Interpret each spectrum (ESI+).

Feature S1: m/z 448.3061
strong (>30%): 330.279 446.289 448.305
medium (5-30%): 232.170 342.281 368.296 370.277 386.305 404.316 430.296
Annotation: The ion is C26H42NO5+. Estimated probability 0.99. RT 7.2 min.
Assigned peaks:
- 232.170: C15H22NO+
- 330.279: C22H36NO+
- 368.296: C25H38NO+
- 386.305: C25H40NO2+
- 404.316: C25H42NO3+
- 430.296: C26H40NO4+
- 448.305: C26H42NO5+ (precursor)

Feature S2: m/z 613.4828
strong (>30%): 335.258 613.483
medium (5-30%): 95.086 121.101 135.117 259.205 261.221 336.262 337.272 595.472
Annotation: Ion C39H65O5+, likely [M+H]+ of C39H64O5; structure open. Class: Glycerolipids. Estimated probability 0.95. RT 10.1 min.
Assigned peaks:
- 95.086: C7H11+
- 121.101: C9H13+
- 135.117: C10H15+
- 259.205: C18H27O+
- 261.221: C18H29O+
- 335.258: C21H35O3+
- 595.472: C39H63O4+
- 613.483: C39H65O5+ (precursor)

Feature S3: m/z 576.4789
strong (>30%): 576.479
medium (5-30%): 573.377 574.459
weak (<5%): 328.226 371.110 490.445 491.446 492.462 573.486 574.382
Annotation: No confident match or formula. RT 9.1 min.

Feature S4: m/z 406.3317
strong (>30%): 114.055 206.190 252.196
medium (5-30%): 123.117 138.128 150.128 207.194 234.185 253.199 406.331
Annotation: The ion is C25H44NO3+. Estimated probability 0.97. RT 7.0 min.
Assigned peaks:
- 114.055: C5H8NO2+
- 123.117: C9H15+
- 138.128: C9H16N+
- 150.128: C10H16N+
- 206.190: C14H24N+
- 234.185: C15H24NO+
- 252.196: C15H26NO2+
- 406.331: C25H44NO3+ (precursor)

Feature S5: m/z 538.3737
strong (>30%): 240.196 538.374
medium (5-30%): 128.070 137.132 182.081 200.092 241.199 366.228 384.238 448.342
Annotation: Best ion formula, uncertain: C30H52NO7+. Estimated probability 0.68. RT 7.7 min.
Assigned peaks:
- 128.070: C6H10NO2+
- 137.132: C10H17+
- 182.081: C9H12NO3+
- 200.092: C9H14NO4+
- 240.196: C14H26NO2+
- 366.228: C20H32NO5+
- 384.238: C20H34NO6+
- 448.342: C27H46NO4+
- 538.374: C30H52NO7+ (precursor)

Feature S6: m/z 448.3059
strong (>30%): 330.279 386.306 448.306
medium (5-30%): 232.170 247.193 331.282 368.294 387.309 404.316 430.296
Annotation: The ion is C26H42NO5+. Estimated probability 0.99. RT 7.6 min.
Assigned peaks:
- 232.170: C15H22NO+
- 247.193: C16H25NO+•
- 330.279: C22H36NO+
- 368.294: C25H38NO+
- 386.306: C25H40NO2+
- 404.316: C25H42NO3+
- 430.296: C26H40NO4+
- 448.306: C26H42NO5+ (precursor)

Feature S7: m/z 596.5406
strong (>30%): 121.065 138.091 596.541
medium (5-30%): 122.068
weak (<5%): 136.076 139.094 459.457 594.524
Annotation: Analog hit: FA 30:1 amide of tyramine | [M+H]+ | delta +26.0157 | +C2H2. 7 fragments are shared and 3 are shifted. So [M+H]+ of C40H69NO2. Probably C2H2 more (two carbons and a double bond); the site is not known. RT 10.8 min.
Assigned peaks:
- 121.065: C8H9O+
- 136.076: C8H10NO+
- 138.091: C8H12NO+
- 596.541: C40H70NO2+ (precursor)

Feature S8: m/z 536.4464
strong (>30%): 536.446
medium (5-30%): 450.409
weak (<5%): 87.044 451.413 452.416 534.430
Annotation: Not annotated. RT 8.5 min.

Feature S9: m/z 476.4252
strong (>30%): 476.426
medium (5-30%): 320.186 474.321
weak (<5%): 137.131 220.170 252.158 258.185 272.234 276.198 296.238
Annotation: Unassigned. RT 8.8 min.

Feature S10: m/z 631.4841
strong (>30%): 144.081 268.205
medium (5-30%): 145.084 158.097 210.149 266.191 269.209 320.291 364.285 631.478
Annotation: Unassigned. RT 10.5 min.

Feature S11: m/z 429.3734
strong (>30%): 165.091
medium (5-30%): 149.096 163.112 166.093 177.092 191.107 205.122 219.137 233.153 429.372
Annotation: The ion is C29H49O2+. Estimated probability 0.98. RT 10.7 min.
Candidates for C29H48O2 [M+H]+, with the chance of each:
- Cc1c(C)c2c(c(C)c1O)CCC(C)(C=CCC(C)CCCC(C)CCCC(C)C)O2: 0.26
- not listed: 0.74
Assigned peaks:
- 149.096: C10H13O+
- 163.112: C11H15O+
- 165.091: C10H13O2+
- 191.107: C12H15O2+
- 205.122: C13H17O2+
- 219.137: C14H19O2+
- 233.153: C15H21O2+
- 429.372: C29H49O2+ (precursor)

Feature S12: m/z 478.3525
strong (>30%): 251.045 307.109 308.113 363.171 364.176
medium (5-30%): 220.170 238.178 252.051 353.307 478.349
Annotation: No confident match or formula. RT 8.3 min.

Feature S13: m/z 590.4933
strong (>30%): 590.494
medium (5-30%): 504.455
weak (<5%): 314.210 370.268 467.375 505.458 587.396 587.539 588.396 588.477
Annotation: No annotation. RT 9.3 min.

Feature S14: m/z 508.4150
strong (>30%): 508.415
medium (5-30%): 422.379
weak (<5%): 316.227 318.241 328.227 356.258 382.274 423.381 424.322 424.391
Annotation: Not annotated. RT 8.1 min.

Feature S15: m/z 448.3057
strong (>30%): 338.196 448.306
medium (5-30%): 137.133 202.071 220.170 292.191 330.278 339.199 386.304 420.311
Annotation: Best ion formula, uncertain: C26H42NO5+. Estimated probability 0.68. RT 7.8 min.
Assigned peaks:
- 137.133: C10H17+
- 202.071: C8H12NO5+
- 220.170: C14H22NO+
- 292.191: C17H26NO3+
- 330.278: C22H36NO+
- 338.196: C18H28NO5+
- 386.304: C25H40NO2+
- 420.311: C25H42NO4+
- 448.306: C26H42NO5+ (precursor)

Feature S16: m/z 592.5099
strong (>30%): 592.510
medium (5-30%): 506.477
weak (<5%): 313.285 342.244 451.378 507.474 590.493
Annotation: No annotation. RT 9.8 min.

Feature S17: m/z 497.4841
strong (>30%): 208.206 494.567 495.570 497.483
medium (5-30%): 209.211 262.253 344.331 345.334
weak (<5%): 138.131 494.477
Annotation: Not annotated. RT 9.1 min.

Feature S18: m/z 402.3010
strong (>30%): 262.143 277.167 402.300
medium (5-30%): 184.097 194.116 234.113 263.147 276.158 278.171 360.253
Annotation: Best ion formula, uncertain: C25H40NO3+. Estimated probability 0.53. RT 7.4 min.
Assigned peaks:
- 184.097: C9H14NO3+
- 234.113: C13H16NO3+
- 262.143: C15H20NO3+
- 276.158: C16H22NO3+
- 277.167: C16H23NO3+•
- 360.253: C22H34NO3+
- 402.300: C25H40NO3+ (precursor)

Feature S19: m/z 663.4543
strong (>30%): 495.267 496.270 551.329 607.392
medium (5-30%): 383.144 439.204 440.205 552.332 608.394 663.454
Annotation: Putatively Tris(2,4-di-tert-butylphenyl)phosphate (C42H63O4P, [M+H]+): CC(C)(C)c1ccc(OP(=O)(Oc2ccc(C(C)(C)C)cc2C(C)(C)C)Oc2ccc(C(C)(C)C)cc2C(C)(C)C)c(C(C)(C)C)c1. (Organic acids and derivatives > Organic phosphoric acids and derivatives). RT 11.8 min.
Assigned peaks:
- 439.204: C26H32O4P+
- 495.267: C30H40O4P+
- 551.329: C34H48O4P+
- 607.392: C38H56O4P+
- 663.454: C42H64O4P+ (precursor)

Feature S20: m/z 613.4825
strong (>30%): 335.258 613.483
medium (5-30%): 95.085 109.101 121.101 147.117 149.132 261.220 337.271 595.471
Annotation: Ion C39H65O5+, likely [M+H]+ of C39H64O5; structure open. Estimated probability 0.98. RT 9.6 min.
Assigned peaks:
- 95.085: C7H11+
- 109.101: C8H13+
- 121.101: C9H13+
- 147.117: C11H15+
- 149.132: C11H17+
- 261.220: C18H29O+
- 335.258: C21H35O3+
- 595.471: C39H63O4+
- 613.483: C39H65O5+ (precursor)

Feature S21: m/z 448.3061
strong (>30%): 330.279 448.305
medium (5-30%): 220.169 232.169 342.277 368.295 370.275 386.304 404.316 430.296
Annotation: The ion is C26H42NO5+. Estimated probability 0.99. RT 7.1 min.
Assigned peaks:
- 220.169: C14H22NO+
- 232.169: C15H22NO+
- 330.279: C22H36NO+
- 368.295: C25H38NO+
- 370.275: C24H36NO2+
- 386.304: C25H40NO2+
- 404.316: C25H42NO3+
- 430.296: C26H40NO4+
- 448.305: C26H42NO5+ (precursor)

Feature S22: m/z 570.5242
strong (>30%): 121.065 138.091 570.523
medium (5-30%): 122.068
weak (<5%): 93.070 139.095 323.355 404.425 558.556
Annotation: Ion C38H68NO2+, likely [M+H]+ of C38H67NO2; structure open. Class: Phenols. Estimated probability 0.99. RT 12.0 min.
Assigned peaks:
- 121.065: C8H9O+
- 138.091: C8H12NO+
- 570.523: C38H68NO2+ (precursor)

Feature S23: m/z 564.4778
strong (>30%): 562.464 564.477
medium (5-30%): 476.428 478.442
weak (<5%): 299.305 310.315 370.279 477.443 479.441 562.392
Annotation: No annotation. RT 9.1 min.

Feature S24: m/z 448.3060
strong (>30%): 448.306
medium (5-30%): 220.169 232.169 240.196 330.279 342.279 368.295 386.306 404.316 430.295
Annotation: The ion is C26H42NO5+. Estimated probability 0.99. RT 7.0 min.
Assigned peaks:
- 220.169: C14H22NO+
- 232.169: C15H22NO+
- 240.196: C14H26NO2+
- 330.279: C22H36NO+
- 342.279: C23H36NO+
- 368.295: C25H38NO+
- 386.306: C25H40NO2+
- 404.316: C25H42NO3+
- 430.295: C26H40NO4+
- 448.306: C26H42NO5+ (precursor)

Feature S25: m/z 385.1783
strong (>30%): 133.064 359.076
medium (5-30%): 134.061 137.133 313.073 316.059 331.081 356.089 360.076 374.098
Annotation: No annotation. RT 7.2 min.

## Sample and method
Source given for the study: food metagenome
Instrument: maXis
This injection: method: dilution 1x; extract: ethanol; material: polluted grapefruit outer skin, washed, unexposed to air
Data set: GFOP - Food - Plate16 fruit/veg
Accession: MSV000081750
